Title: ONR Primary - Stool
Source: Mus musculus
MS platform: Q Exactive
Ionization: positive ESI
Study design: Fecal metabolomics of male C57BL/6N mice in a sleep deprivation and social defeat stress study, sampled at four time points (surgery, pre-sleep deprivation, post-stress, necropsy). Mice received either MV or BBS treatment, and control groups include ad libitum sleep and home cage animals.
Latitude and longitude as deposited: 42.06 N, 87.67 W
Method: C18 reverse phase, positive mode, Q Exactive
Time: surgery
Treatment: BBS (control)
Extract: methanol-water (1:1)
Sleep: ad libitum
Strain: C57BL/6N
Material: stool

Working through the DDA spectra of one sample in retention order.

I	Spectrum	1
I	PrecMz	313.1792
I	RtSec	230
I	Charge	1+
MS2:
• 69.070; 7.9 (C5H9+)
• 83.086; 24.5 (C6H11+)
• 93.070; 16.8 (C7H9+)
• 95.086; 15.5 (C7H11+)
• 107.086; 18.0 (C8H11+)
• 121.101; 12.9 (C9H13+ (C11H12O3 lost))
• 126.092; 23.7
• 145.102; 14.5 (C11H13+ (C9H12O3 lost))
• 169.101; 13.9 (C13H13+ (C7H12O3 lost))
• 187.112; 7.5 (C13H15O+ (C7H10O2 lost))
• 209.133; 14.6 (C16H17+ (C4H8O3 lost))
• 211.111; 31.2 (C15H15O+ (C5H10O2 lost))
• 267.174; 100.0 (C19H23O+ (CH2O2 lost))
• 313.181; 16.3 (precursor)
Assignment: Ion formula C20H25O3+; adduct and structure open.

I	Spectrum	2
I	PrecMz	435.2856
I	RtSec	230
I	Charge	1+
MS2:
• 81.070; 5.2 (C6H9+)
• 82.065; 11.1 (C5H8N+)
• 84.081; 100.0 (C5H10N+)
• 123.055; 16.5 (C6H7N2O+)
• 124.039; 18.5 (C6H6NO2+)
• 133.101; 5.5 (C10H13+)
• 145.101; 5.2 (C11H13+)
• 173.132; 4.6 (C13H17+)
• 288.196; 15.3 (C18H26NO2+ (C6H13NO3 lost))
• 306.242; 9.5 (C19H32NO2+ (C5H7NO3 lost))
• 371.270; 5.6 (C23H35N2O2+ (CH2O2 + H2O lost))
• 389.279; 14.0 (C23H37N2O3+ (CH2O2 lost))
• 417.275; 5.2 (C24H37N2O4+ (H2O lost))
• 435.283; 46.1 (precursor)
Assignment: Ion formula C24H39N2O5+; adduct and structure open.

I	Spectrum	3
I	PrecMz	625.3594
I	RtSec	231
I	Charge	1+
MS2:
• 55.055; 6.7 (C4H7+)
• 83.086; 9.0 (C6H11+)
• 126.091; 8.9 (C7H12NO+)
• 180.102; 11.2 (C10H14NO2+)
• 231.113; 8.8 (C13H15N2O2+)
• 285.159; 9.7 (C17H21N2O2+)
• 301.154; 35.8 (C17H21N2O3+)
• 329.149; 11.3 (C18H21N2O4+)
• 343.165; 37.5 (C19H23N2O4+)
• 344.173; 99.1 (C19H24N2O4+•)
• 345.177; 9.2
• 468.249; 100.0 (C26H34N3O5+ (C8H15NO2 lost))
• 469.252; 15.5
• 593.332; 55.9 (C33H45N4O6+ (CH4O lost))
Assignment: Ion C34H49N4O7+, likely [M+H]+ of C34H48N4O7; structure open. Likely class: Tetrapyrroles and derivatives.

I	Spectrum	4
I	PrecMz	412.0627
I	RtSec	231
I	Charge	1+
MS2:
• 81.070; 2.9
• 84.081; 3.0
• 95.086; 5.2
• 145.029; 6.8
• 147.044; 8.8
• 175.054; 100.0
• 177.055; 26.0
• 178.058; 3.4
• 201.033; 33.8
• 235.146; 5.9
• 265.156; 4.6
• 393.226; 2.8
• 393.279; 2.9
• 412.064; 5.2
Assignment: Unassigned.

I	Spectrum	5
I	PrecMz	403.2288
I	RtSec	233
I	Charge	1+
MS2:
• 118.050; 5.4
• 278.101; 2.0
• 331.209; 84.7 (C15H32NaO6+ (C3H4O2 lost))
• 332.212; 4.6
• 385.237; 2.1
• 403.230; 100.0 (precursor)
Assignment: Ion C18H36NaO8+, likely [M+Na]+ of C18H36O8; structure open. Likely class: Carboxylic acids and derivatives.
Candidates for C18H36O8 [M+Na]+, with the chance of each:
CCC(C)COCCOCCOCCOCCOCCOCCC(=O)O: 0.30
CCCCCOCCOCCOCCOCCOCCOCCC(=O)O: 0.30
not listed: 0.40

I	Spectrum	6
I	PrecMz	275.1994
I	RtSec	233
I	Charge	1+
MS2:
• 81.070; 12.5 (C6H9+ (C12H18O2 lost))
• 91.054; 14.1 (C7H7+ (C11H20O2 lost))
• 93.070; 9.5 (C7H9+ (C11H18O2 lost))
• 95.085; 10.9 (C7H11+ (C11H16O2 lost))
• 105.070; 26.0 (C8H9+ (C10H18O2 lost))
• 119.086; 17.3 (C9H11+ (C9H16O2 lost))
• 131.086; 13.5 (C10H11+ (C8H16O2 lost))
• 133.101; 27.6 (C10H13+ (C8H14O2 lost))
• 145.101; 17.2 (C11H13+ (C7H14O2 lost))
• 147.117; 19.6 (C11H15+ (C7H12O2 lost))
• 159.117; 13.8 (C12H15+ (C6H12O2 lost))
• 173.132; 9.2 (C13H17+ (C5H10O2 lost))
• 257.190; 10.4 (C18H25O+ (H2O lost))
• 275.200; 100.0 (precursor)
Assignment: Ion formula C18H27O2+; adduct and structure open. Likely class: Fatty Acyls.

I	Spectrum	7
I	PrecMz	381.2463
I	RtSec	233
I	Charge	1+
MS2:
• 59.050; 100.0 (C3H7O+)
• 84.081; 3.9
• 103.075; 18.7 (C5H11O2+)
• 117.091; 5.2 (C6H13O2+)
• 131.070; 86.6 (C6H11O3+)
Assignment: Ion C18H37O8+, likely [M+H]+ of C18H36O8; structure open. Likely class: Organooxygen compounds.
Candidates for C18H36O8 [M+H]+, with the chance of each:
CC(O)COC(C)COC(C)COC(C)COC(C)COC(C)C(=O)O (in silico): 0.18
CC(O)COC(C)COC(C)COC(C)C(=O)OC(C)COC(C)CO: 0.05
CC(O)COC(C)COC(C)COC(C)COC(C)COCCC(=O)O: 0.03
not listed: 0.74

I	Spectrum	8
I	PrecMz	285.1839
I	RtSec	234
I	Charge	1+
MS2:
• 81.070; 7.2 (C6H9+)
• 95.086; 9.1 (C7H11+ (C12H14O2 lost))
• 119.085; 6.3 (C9H11+ (C10H14O2 lost))
• 131.085; 5.6 (C10H11+ (C9H14O2 lost))
• 145.101; 6.5 (C11H13+ (C8H12O2 lost))
• 155.085; 12.4 (C12H11+ (C7H14O2 lost))
• 157.101; 6.1 (C12H13+ (C7H12O2 lost))
• 159.117; 6.6 (C12H15+ (C7H10O2 lost))
• 183.116; 8.7 (C14H15+ (C5H10O2 lost))
• 197.133; 6.1 (C15H17+ (C4H8O2 lost))
• 211.148; 20.5 (C16H19+ (C3H6O2 lost))
• 239.179; 38.2 (C18H23+ (CH2O2 lost))
• 267.174; 5.6 (C19H23O+ (H2O lost))
• 285.185; 100.0 (precursor)
Assignment: Ion formula C19H25O2+; adduct and structure open.

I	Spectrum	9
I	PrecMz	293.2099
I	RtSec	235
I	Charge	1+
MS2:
• 55.055; 23.2 (C4H7+)
• 81.070; 20.7 (C6H9+)
• 95.049; 57.0 (C6H7O+ (C12H22O2 lost))
• 95.086; 24.2 (C7H11+ (C11H18O3 lost))
• 101.060; 17.7 (C5H9O2+ (C13H20O lost))
• 107.085; 16.5 (C8H11+ (C10H18O3 lost))
• 108.081; 16.6
• 151.112; 59.7 (C10H15O+ (C8H14O2 lost))
• 163.112; 23.9 (C11H15O+ (C7H14O2 lost))
• 168.102; 50.8
• 193.170; 23.3
• 223.133; 16.9 (C13H19O3+ (C5H10 lost))
• 275.200; 36.7 (C18H27O2+ (H2O lost))
• 293.211; 100.0 (precursor)
Assignment: Ion formula C18H29O3+; adduct and structure open. Likely class: Fatty Acyls.

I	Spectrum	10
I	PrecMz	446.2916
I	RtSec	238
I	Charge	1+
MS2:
• 56.050; 16.3 (C3H6N+)
• 81.070; 12.5 (C6H9+)
• 93.070; 8.3 (C7H9+)
• 95.086; 14.1 (C7H11+)
• 102.055; 25.7 (C4H8NO2+)
• 104.053; 53.9 (C4H10NS+)
• 109.101; 7.8 (C8H13+)
• 118.086; 49.6 (C5H12NO2+)
• 133.032; 61.8 (C5H9O2S+)
• 136.062; 49.4
• 142.086; 10.6 (C7H12NO2+)
• 150.058; 100.0 (C5H12NO2S+)
• 160.097; 37.1 (C7H14NO3+)
• 302.195; 12.3
Assignment: Ion C23H44NO5S+, likely [M+H]+ of C23H43NO5S; structure open. Likely class: Carboxylic acids and derivatives.

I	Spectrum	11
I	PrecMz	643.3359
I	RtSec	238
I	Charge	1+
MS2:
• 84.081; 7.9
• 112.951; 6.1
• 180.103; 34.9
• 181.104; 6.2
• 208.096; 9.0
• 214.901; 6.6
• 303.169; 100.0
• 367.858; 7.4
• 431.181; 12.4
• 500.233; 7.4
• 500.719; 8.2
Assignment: No confident match or formula.

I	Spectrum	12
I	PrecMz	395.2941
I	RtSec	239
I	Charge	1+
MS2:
• 81.070; 30.9 (C6H9+)
• 93.070; 15.6 (C7H9+)
• 95.049; 26.3 (C6H7O+)
• 95.085; 22.7 (C7H11+)
• 107.086; 38.3 (C8H11+)
• 109.101; 16.1 (C8H13+)
• 123.080; 17.0 (C8H11O+)
• 145.101; 21.1 (C11H13+)
• 159.117; 22.2 (C12H15+)
• 173.132; 15.8 (C13H17+)
• 288.122; 15.9
• 377.230; 24.7
• 377.283; 34.7 (C27H37O+ (H2O lost))
• 395.294; 100.0 (precursor)
Assignment: Precursor ion composition C27H39O2+; no structure assigned.

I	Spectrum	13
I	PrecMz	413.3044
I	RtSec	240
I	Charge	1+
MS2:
• 67.055; 22.2 (C5H7+)
• 81.070; 46.7 (C6H9+)
• 93.070; 43.9 (C7H9+)
• 95.086; 37.8 (C7H11+)
• 105.070; 20.6 (C8H9+)
• 107.085; 38.7 (C8H11+)
• 109.101; 20.5 (C8H13+)
• 119.086; 40.0 (C9H11+)
• 121.101; 20.4 (C9H13+)
• 133.101; 20.2 (C10H13+)
• 183.117; 19.0 (C14H15+)
• 288.123; 20.5
• 395.295; 48.4 (C27H39O2+ (H2O lost))
• 413.306; 100.0 (precursor)
Assignment: Precursor ion composition C27H41O3+; no structure assigned.

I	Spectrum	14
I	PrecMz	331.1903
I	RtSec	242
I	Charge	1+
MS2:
• 81.070; 32.0 (C6H9+)
• 95.086; 23.5 (C7H11+)
• 109.101; 35.1 (C8H13+)
• 119.086; 21.7 (C9H11+)
• 133.101; 23.0 (C10H13+ (C10H14O4 lost))
• 135.117; 25.5 (C10H15+ (C10H12O4 lost))
• 136.040; 21.1
• 147.117; 30.4 (C11H15+ (C9H12O4 lost))
• 161.133; 30.4 (C12H17+ (C8H10O4 lost))
• 211.112; 41.7 (C15H15O+ (C5H12O3 lost))
• 267.174; 100.0 (C19H23O+ (CH2O2 + H2O lost))
• 285.185; 44.1 (C19H25O2+ (CH2O2 lost))
• 313.216; 24.2
• 331.191; 54.5 (precursor)
Assignment: Ion C20H27O4+, likely [M+H]+ of C20H26O4; structure open.
Candidates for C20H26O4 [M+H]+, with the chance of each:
15-Hydroxy-7-oxodehydroabietic acid, CC(C)(O)c1ccc2c(c1)C(=O)CC1C(C)(C(=O)O)CCCC21C: 0.33
C=C1C(=O)C23CCC4C(C)(C(=O)O)CCCC4(C)C2=CCC1(O)C3: 0.09
C=C(CO)c1ccc2c(c1)C(O)CC1C(C)(C(=O)O)CCCC21C: 0.07
C=C1C(=O)C23CC1CC=C2C1(C)CCCC(C)(C(=O)O)C1C(O)C3: 0.04
not listed: 0.47

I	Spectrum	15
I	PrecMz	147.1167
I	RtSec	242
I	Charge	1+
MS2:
• 55.055; 3.1
• 67.055; 8.8 (C5H7+ (C6H8 lost))
• 69.070; 4.5 (C5H9+ (C6H6 lost))
• 79.054; 8.4 (C6H7+ (C5H8 lost))
• 81.070; 8.3 (C6H9+ (C5H6 lost))
• 91.054; 42.9 (C7H7+ (C4H8 lost))
• 93.070; 5.0 (C7H9+ (C4H6 lost))
• 105.070; 78.0 (C8H9+ (C3H6 lost))
• 106.073; 3.3
• 119.085; 77.2 (C9H11+ (C2H4 lost))
• 120.089; 3.6
• 145.101; 3.0
• 147.117; 100.0 (precursor)
Assignment: Ion formula C11H15+; adduct and structure open. May be an in-source fragment.

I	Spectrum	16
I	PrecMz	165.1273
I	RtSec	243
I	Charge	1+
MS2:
• 67.055; 12.3 (C5H7+ (C6H10O lost))
• 79.054; 11.8 (C6H7+ (C5H10O lost))
• 81.070; 28.1 (C6H9+ (C5H8O lost))
• 91.054; 14.8 (C7H7+ (C4H10O lost))
• 93.070; 18.6 (C7H9+ (C4H8O lost))
• 95.085; 10.5 (C7H11+ (C4H6O lost))
• 97.065; 10.5 (C6H9O+ (C5H8 lost))
• 105.070; 28.6 (C8H9+ (C3H8O lost))
• 107.085; 15.5 (C8H11+ (C3H6O lost))
• 109.065; 9.4 (C7H9O+ (C4H8 lost))
• 119.085; 25.2 (C9H11+ (C2H6O lost))
• 121.101; 34.1 (C9H13+ (C2H4O lost))
• 147.117; 67.2 (C11H15+ (H2O lost))
• 165.127; 100.0 (precursor)
Assignment: Ion formula C11H17O+; adduct and structure open. Likely class: Organooxygen compounds. May be an in-source fragment.

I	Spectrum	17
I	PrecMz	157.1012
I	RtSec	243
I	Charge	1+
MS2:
• 56.965; 2.0
• 74.938; 1.7
• 79.054; 2.5 (C6H7+ (C6H6 lost))
• 91.054; 5.1 (C7H7+ (C5H6 lost))
• 110.071; 4.3
• 115.054; 4.4 (C9H7+ (C3H6 lost))
• 115.964; 3.7
• 125.002; 1.6
• 128.062; 3.5
• 129.070; 41.7 (C10H9+ (C2H4 lost))
• 130.073; 2.5
• 141.070; 1.5
• 142.078; 16.8 (C11H10+•)
• 157.101; 100.0 (precursor)
Assignment: Ion formula C12H13+; adduct and structure open.

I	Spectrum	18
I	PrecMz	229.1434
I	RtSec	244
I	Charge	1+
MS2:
• 67.055; 4.9 (C5H7+ (C7H14O4 lost))
• 81.070; 23.4 (C6H9+ (C6H12O4 lost))
• 91.054; 12.9 (C7H7+ (C5H14O4 lost))
• 105.070; 16.2 (C8H9+ (C4H12O4 lost))
• 119.085; 13.7 (C9H11+ (C3H10O4 lost))
• 121.101; 9.4 (C9H13+ (C3H8O4 lost))
• 123.117; 15.2 (C9H15+ (C3H6O4 lost))
• 133.101; 8.0 (C10H13+ (C2H8O4 lost))
• 147.117; 81.8 (C11H15+ (CH6O4 lost))
• 157.101; 12.8 (C12H13+ (H8O4 lost))
• 165.128; 30.9 (C11H17O+ (CH2O2 + H2O lost))
• 175.112; 21.1 (C12H15O+ (3 H2O lost))
• 193.122; 5.2 (C12H17O2+ (2 H2O lost))
• 229.142; 100.0 (precursor)
Assignment: [M+H]+ of C12H20O4. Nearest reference: FA 12:2;O2; the fit is partial. Belongs to fatty acid.

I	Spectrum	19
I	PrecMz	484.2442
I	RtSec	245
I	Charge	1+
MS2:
• 83.086; 6.0 (C6H11+)
• 95.085; 4.8 (C7H11+)
• 110.071; 7.6 (C5H8N3+)
• 119.085; 4.9 (C9H11+)
• 126.091; 8.2 (C7H12NO+)
• 145.101; 5.3 (C11H13+)
• 152.070; 7.5 (C8H10NO2+)
• 156.077; 5.4 (C6H10N3O2+)
• 173.132; 6.3 (C13H17+)
• 180.102; 8.1 (C10H14NO2+)
• 271.145; 6.9 (C16H19N2O2+)
• 331.165; 25.9 (C18H23N2O4+ (C8H11NO2 lost))
• 359.160; 100.0 (C19H23N2O5+ (C7H11NO lost))
• 360.162; 11.0
Assignment: Ion formula C26H34N3O6+; adduct and structure open. Likely class: Tetrapyrroles and derivatives.

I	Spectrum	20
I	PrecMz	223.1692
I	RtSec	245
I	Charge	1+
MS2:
• 67.054; 12.6 (C5H7+ (C9H16O2 lost))
• 79.054; 32.0 (C6H7+ (C8H16O2 lost))
• 81.070; 58.2 (C6H9+ (C8H14O2 lost))
• 83.049; 20.6 (C5H7O+ (C9H16O lost))
• 93.070; 52.1 (C7H9+ (C7H14O2 lost))
• 95.049; 44.6 (C6H7O+ (C8H16O lost))
• 95.085; 58.5 (C7H11+ (C7H12O2 lost))
• 107.085; 43.4 (C8H11+ (C6H12O2 lost))
• 109.101; 24.3 (C8H13+ (C6H10O2 lost))
• 121.065; 22.5 (C8H9O+ (C6H14O lost))
• 121.101; 20.1 (C9H13+ (C5H10O2 lost))
• 135.080; 51.8 (C9H11O+ (C5H12O lost))
• 163.148; 20.3 (C12H19+ (C2H4O2 lost))
• 223.168; 100.0 (precursor)
Assignment: Ion formula C14H23O2+; adduct and structure open.

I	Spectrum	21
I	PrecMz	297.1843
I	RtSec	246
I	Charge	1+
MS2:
• 111.044; 9.5 (C6H7O2+ (C14H18 lost))
• 113.060; 5.6 (C6H9O2+ (C14H16 lost))
• 131.085; 5.1 (C10H11+ (C10H14O2 lost))
• 143.085; 6.4 (C11H11+ (C9H14O2 lost))
• 147.116; 7.5 (C11H15+ (C9H10O2 lost))
• 167.085; 8.0 (C13H11+ (C7H14O2 lost))
• 173.133; 20.3 (C13H17+ (C7H8O2 lost))
• 181.101; 10.2 (C14H13+ (C6H12O2 lost))
• 197.132; 6.3 (C15H17+ (C5H8O2 lost))
• 209.132; 100.0 (C16H17+ (C4H8O2 lost))
• 210.136; 8.7
• 237.127; 9.8 (C17H17O+ (C3H8O lost))
• 251.179; 50.6 (C19H23+ (CH2O2 lost))
• 297.185; 57.6 (precursor)
Assignment: Ion C20H25O2+, likely [M+H]+ of C20H24O2; structure open.
Candidates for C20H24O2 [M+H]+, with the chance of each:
CC(C)c1ccc2c(c1)CCC1C3=C(CCC21C)C(=O)OC3: 0.44
not listed: 0.56

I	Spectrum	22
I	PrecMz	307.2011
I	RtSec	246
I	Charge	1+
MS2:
• 55.055; 2.5
• 83.086; 5.0 (C6H11+)
• 122.096; 38.8 (C8H12N+ (C9H15NO3 lost))
• 126.091; 7.7 (C7H12NO+ (C10H15NO2 lost))
• 164.107; 10.4 (C10H14NO+ (C7H13NO2 lost))
• 182.117; 100.0 (C10H16NO2+ (C7H11NO lost))
• 183.121; 3.7
• 247.180; 17.4 (C15H23N2O+ (C2H4O2 lost))
• 307.201; 7.5 (precursor)
Assignment: Tentative composition C17H27N2O3+.

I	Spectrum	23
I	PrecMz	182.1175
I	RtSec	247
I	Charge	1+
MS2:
• 55.018; 2.1
• 121.101; 3.1
• 122.096; 100.0 (C8H12N+ (C2H4O2 lost))
• 123.099; 4.6
• 136.076; 7.9 (C8H10NO+ (C2H6O lost))
• 136.112; 2.2
• 164.070; 6.6
• 164.107; 10.9 (C10H14NO+ (H2O lost))
• 182.118; 42.5 (precursor)
Assignment: Ion formula C10H16NO2+; adduct and structure open.

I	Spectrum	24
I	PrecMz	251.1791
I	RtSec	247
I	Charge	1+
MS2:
• 81.070; 4.5 (C6H9+ (C13H14 lost))
• 94.065; 4.1
• 95.085; 3.5 (C7H11+ (C12H12 lost))
• 153.070; 2.9
• 167.086; 25.6 (C13H11+ (C6H12 lost))
• 179.086; 3.0
• 181.101; 5.3 (C14H13+ (C5H10 lost))
• 193.102; 2.7
• 194.118; 16.2
• 195.120; 6.6
• 208.125; 7.7 (C16H16+•)
• 209.132; 74.7 (C16H17+ (C3H6 lost))
• 210.136; 5.4
• 251.180; 100.0 (precursor)
Assignment: Ion formula C19H23+; adduct and structure open.

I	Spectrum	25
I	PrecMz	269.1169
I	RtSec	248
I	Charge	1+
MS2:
• 81.070; 12.2 (C6H9+ (C11H8O3 lost))
• 93.070; 6.2 (C7H9+ (C10H8O3 lost))
• 107.085; 6.6 (C8H11+ (C9H6O3 lost))
• 121.065; 12.8 (C8H9O+ (C9H8O2 lost))
• 131.086; 6.4 (C10H11+ (C7H6O3 lost))
• 145.101; 11.0 (C11H13+ (C6H4O3 lost))
• 147.080; 7.1 (C10H11O+ (C7H6O2 lost))
• 159.117; 7.0
• 175.075; 100.0 (C11H11O2+ (C6H6O lost))
• 195.117; 5.7 (C15H15+ (C2H2O3 lost))
• 209.132; 5.8
• 251.107; 45.3 (C17H15O2+ (H2O lost))
• 251.179; 16.2
• 269.116; 62.3 (precursor)
Assignment: Ion formula C17H17O3+; adduct and structure open.

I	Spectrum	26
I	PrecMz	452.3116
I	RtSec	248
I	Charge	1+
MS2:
• 81.070; 2.8 (C6H9+)
• 83.060; 3.9 (C4H7N2+)
• 84.081; 3.0 (C5H10N+)
• 95.060; 6.3 (C5H7N2+)
• 95.085; 2.8 (C7H11+)
• 109.101; 2.0
• 110.071; 52.4 (C5H8N3+)
• 112.087; 4.6 (C5H10N3+)
• 156.077; 26.9 (C6H10N3O2+)
• 159.117; 2.2 (C12H15+)
• 406.306; 19.1 (C23H40N3O3+ (CH2O2 lost))
• 407.301; 2.4
• 408.320; 2.5 (C23H42N3O3+ (CO2 lost))
• 452.312; 100.0 (precursor)
Assignment: Ion C24H42N3O5+, likely [M+H]+ of C24H41N3O5; structure open. Likely class: Carboxylic acids and derivatives.
Candidates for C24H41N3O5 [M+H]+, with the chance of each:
O=C(O)CCCCCCCCCCCCCCCCC(=O)NC(Cc1cnc[nH]1)C(=O)O (in silico): 0.09
O=C(CCCCCCCC1OC1CCCCCCCCO)NC(Cc1cnc[nH]1)C(=O)O (in silico): 0.05
not listed: 0.86

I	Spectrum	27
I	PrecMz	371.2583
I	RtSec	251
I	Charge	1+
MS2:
• 81.070; 15.7 (C6H9+)
• 95.086; 17.1 (C7H11+)
• 107.086; 15.3 (C8H11+)
• 133.101; 14.5 (C10H13+)
• 135.059; 21.7
• 145.101; 20.9 (C11H13+)
• 157.101; 15.6 (C12H13+)
• 159.117; 24.0 (C12H15+)
• 197.132; 15.3 (C15H17+ (C9H18O3 lost))
• 211.149; 13.8 (C16H19+ (C8H16O3 lost))
• 227.179; 48.9 (C17H23+ (C7H12O3 lost))
• 335.236; 21.5 (C24H31O+ (2 H2O lost))
• 353.248; 74.2 (C24H33O2+ (H2O lost))
• 371.259; 100.0 (precursor)
Assignment: Ion formula C24H35O3+; adduct and structure open. Likely class: Steroids and steroid derivatives.

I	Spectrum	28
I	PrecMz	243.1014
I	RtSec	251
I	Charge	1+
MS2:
• 105.070; 12.6 (C8H9+ (C7H6O3 lost))
• 107.049; 48.8 (C7H7O+ hydroxybenzyl)
• 123.044; 80.9 (C7H7O2+ (C8H8O lost))
• 133.065; 100.0 (C9H9O+ (C6H6O2 lost))
• 133.101; 2.0
• 134.068; 3.8
• 137.060; 3.2 (C8H9O2+ (C7H6O lost))
• 149.060; 6.0 (C9H9O2+ from *C1COc2cc(O)ccc2C1)
• 243.102; 9.9 (precursor)
Assignment: [M+H]+ of Equol (C15H14O3); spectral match. Oc1ccc(C2COc3cc(O)ccc3C2)cc1. (Isoflavonoids)

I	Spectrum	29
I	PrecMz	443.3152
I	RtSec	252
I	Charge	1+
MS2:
• 95.086; 56.0 (C7H11+)
• 119.085; 48.9 (C9H11+)
• 123.080; 68.8 (C8H11O+)
• 131.085; 38.8 (C10H11+)
• 133.101; 43.2 (C10H13+)
• 145.101; 37.2 (C11H13+)
• 157.101; 38.3 (C12H13+)
• 159.117; 76.6 (C12H15+)
• 161.133; 42.7 (C12H17+)
• 173.132; 80.5 (C13H17+)
• 177.127; 46.0 (C12H17O+)
• 187.148; 39.3 (C14H19+)
• 425.305; 42.2 (C28H41O3+ (H2O lost))
• 443.315; 100.0 (precursor)
Assignment: Precursor ion composition C28H43O4+; no structure assigned.

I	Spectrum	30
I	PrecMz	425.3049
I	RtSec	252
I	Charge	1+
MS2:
• 81.070; 24.5 (C6H9+)
• 95.086; 40.3 (C7H11+)
• 107.085; 26.2 (C8H11+)
• 119.085; 35.7 (C9H11+)
• 133.101; 29.1 (C10H13+)
• 145.101; 31.1 (C11H13+)
• 147.117; 24.6 (C11H15+)
• 157.101; 24.9 (C12H13+)
• 159.117; 55.9 (C12H15+)
• 161.133; 37.4 (C12H17+)
• 173.132; 100.0 (C13H17+)
• 175.148; 26.0 (C13H19+)
• 187.148; 28.1 (C14H19+)
• 425.305; 65.6 (precursor)
Assignment: The ion is best explained as C28H41O3+. Possibly an in-source product of 29.
